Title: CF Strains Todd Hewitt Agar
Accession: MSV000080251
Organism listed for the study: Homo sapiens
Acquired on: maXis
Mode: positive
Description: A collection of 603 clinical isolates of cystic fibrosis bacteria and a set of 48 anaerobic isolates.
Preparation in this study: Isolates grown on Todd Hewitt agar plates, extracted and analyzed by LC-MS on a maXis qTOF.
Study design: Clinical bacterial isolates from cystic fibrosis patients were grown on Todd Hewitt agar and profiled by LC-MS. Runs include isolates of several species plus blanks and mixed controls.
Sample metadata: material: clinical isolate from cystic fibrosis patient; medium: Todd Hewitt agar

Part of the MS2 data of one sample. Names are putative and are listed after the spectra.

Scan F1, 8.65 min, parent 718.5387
**DOMINANT** 577.519 [C37H69O4+] 578.522
**INTERMEDIATE** 579.528 265.252 [C18H33O+] 308.296 [C20H38NO+] 575.502 [C37H67O4+] 339.282 97.102 [C7H13+] 314.277
**MINOR** 121.102 [C9H13+] 424.975 577.755 109.101 [C8H13+] 205.212 325.300 299.268 240.231 [C15H30NO+] 128.953 164.015 197.006 241.215 [C15H29O2+] 95.087 125.098 280.263 [C18H34NO+] 342.039 347.298 282.280 [C18H36NO+] 137.134 340.346 462.834 558.659 108.093 239.240 340.288 573.634 581.767
Scan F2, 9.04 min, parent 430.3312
**DOMINANT** 120.081 [C8H10N+] 129.107 103.055 [C8H7+]
**INTERMEDIATE** 166.087 [C9H12NO2+] 121.089 81.072 182.901 104.058 131.054 125.018 152.069 [C8H10NO2+] 299.254 102.002 283.099 300.255 184.890 427.351 428.355 386.227 184.980 242.842 331.207 95.088 192.164 223.111 [C16H15O+] 283.266 150.066 97.084 157.004 227.054 229.005 214.988 221.141 226.955 303.087 371.167
Scan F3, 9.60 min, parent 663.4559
**DOMINANT** 495.268 [C30H40O4P+] 551.331 [C34H48O4P+] 439.206 607.390 [C38H56O4P+ (C4H8 lost)] 552.334 496.270
**INTERMEDIATE** 521.459 663.454 [C42H64O4P+ (precursor)] 440.208 608.398 383.137 [C22H24O4P+] 553.341 497.278 [C30H42O4P+] 291.879 336.194 523.468 195.986 201.129 660.475 184.887 439.295 459.006 233.172 133.086 645.452 151.149 495.347 99.114 308.975 498.273 452.310 478.207 440.262 447.339 529.437 136.063
Scan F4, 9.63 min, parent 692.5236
**DOMINANT** 551.505 [C35H67O4+] 552.509
**INTERMEDIATE** 553.516 [C35H69O4+] 548.482 [C31H67NO4P+] 549.488 [C35H65O4+] 97.106 689.442 113.134 239.239 551.332 95.087 550.488 282.285 123.119
**MINOR** 112.119 158.966 67.965 109.100 [C8H13+] 249.112 [C14H17O4+] 77.040 373.774 519.340 [C27H52O7P+] 203.127 [C10H19O4+] 258.134 [C12H20NO5+] 415.230 168.089 327.161 652.989 557.116 117.095 217.198 237.226 242.279 313.279 414.319 518.385
Scan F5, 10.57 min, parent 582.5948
**DOMINANT** 282.280 [C18H36NO+] 281.294 [C18H37N2+] 299.305 [C18H39N2O+] 537.533 [C34H69N2O2+ (C2H7N lost)]
**INTERMEDIATE** 538.547 284.815 254.251 176.067 328.338 283.290 184.892 163.004 238.746 522.262 231.156 271.278 515.195 580.398 123.116 [C9H15+] 218.918 109.046 540.556 258.045 397.229 283.173 337.979 417.376 249.140 198.782 329.244 537.674 250.822 284.298 300.314 371.245 228.964
Scan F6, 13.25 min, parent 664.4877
**DOMINANT** 523.471 [C33H63O4+] 226.950 524.479 495.269
**INTERMEDIATE** 551.325 525.474 158.965 216.928 239.243 200.955 218.917 496.275 439.220 537.374 90.978 285.240 [C17H33O3+] 276.263 496.213 274.889 122.928 130.920 448.305 137.131 [C10H17+] 211.214 386.364 [C23H48NO3+] 548.747 252.877 470.076 123.118 [C9H15+] 244.847 313.266 316.282 [C18H38NO3+] 140.071 [C7H10NO2+] 389.300 347.791 440.206

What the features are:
F1 (718.5387): Lipid: PE 34:1 (C39H76NO8P, [M+H]+). Sum composition; the individual chains are not resolved.
F2 (430.3312): The ion is C27H44NO3+.
F3 (663.4559): Tentative: Tris(2,4-di-tert-butylphenyl)phosphate (C42H63O4P, [M+H]+), CC(C)(C)c1ccc(OP(=O)(Oc2ccc(C(C)(C)C)cc2C(C)(C)C)Oc2ccc(C(C)(C)C)cc2C(C)(C)C)c(C(C)(C)C)c1, or a close isomer.
F4 (692.5236): phosphatidylethanolamine; PE 32:0; C37H74NO8P; [M+H]+.
F5 (582.5948): The ion is C36H76N3O2+. Another ion of the same compound would help confirm this.
F6 (664.4877): phosphatidylethanolamine; PE 30:0; C35H70NO8P; [M+H]+. Only the total of carbons and double bonds is known.
